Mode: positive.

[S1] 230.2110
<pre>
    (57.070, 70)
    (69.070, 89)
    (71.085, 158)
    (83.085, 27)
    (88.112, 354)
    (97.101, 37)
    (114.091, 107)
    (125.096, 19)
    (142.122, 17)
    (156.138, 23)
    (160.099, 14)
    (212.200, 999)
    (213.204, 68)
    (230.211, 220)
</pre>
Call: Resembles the [M+H]+ spectrum of 3-hydroxylauroyl amylamine (CCCCCCCCCC(O)CC(=O)NCCCCC, m/z 286.2741); the precursor differs by -C4H8. Formula C13H27NO2, [M+H]+. Suggests C4H8 fewer (shorter chain). Elutes at 305 s.
Peaks:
  57.070: C4H9+
  69.070: C5H9+
  71.085: C5H11+
  83.085: C6H11+
  88.112: C5H14N+
  97.101: C7H13+
  114.091: C6H12NO+
  125.096: C8H13O+
  142.122: C8H16NO+ (loss of C5H12O)
  156.138: C9H18NO+ (loss of C4H10O)
  212.200: C13H26NO+ (loss of H2O)
  230.211: precursor

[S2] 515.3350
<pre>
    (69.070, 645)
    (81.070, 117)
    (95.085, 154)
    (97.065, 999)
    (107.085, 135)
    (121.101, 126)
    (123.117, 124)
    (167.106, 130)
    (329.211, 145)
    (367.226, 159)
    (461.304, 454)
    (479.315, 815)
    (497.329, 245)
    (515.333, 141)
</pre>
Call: The ion is C31H47O6+. (p = 0.98). Elutes at 305 s.
Peaks:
  69.070: C5H9+
  81.070: C6H9+
  95.085: C7H11+
  97.065: C6H9O+
  107.085: C8H11+
  121.101: C9H13+
  123.117: C9H15+
  167.106: C10H15O2+
  329.211: C21H29O3+
  367.226: C24H31O3+
  461.304: C31H41O3+ (loss of 3 H2O)
  479.315: C31H43O4+ (loss of 2 H2O)
  515.333: precursor

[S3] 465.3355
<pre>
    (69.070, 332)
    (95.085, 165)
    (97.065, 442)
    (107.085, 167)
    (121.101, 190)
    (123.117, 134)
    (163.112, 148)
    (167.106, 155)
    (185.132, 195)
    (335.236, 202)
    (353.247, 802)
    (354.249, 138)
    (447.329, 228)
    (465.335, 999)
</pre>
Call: The ion is C31H45O3+. (p = 0.98). Elutes at 306 s.
Peaks:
  69.070: C5H9+
  95.085: C7H11+
  97.065: C6H9O+
  107.085: C8H11+
  121.101: C9H13+
  123.117: C9H15+
  163.112: C11H15O+
  167.106: C10H15O2+
  185.132: C14H17+
  335.236: C24H31O+
  353.247: C24H33O2+
  465.335: precursor

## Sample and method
Sample origin: Alternaria
Acquired on: Q Exactive
Sample: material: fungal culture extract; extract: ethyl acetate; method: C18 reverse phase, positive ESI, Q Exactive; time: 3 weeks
Title: Chemical and Genetic Fungal Diversity
Keywords: LCMS, ALTERNARIA
Accession: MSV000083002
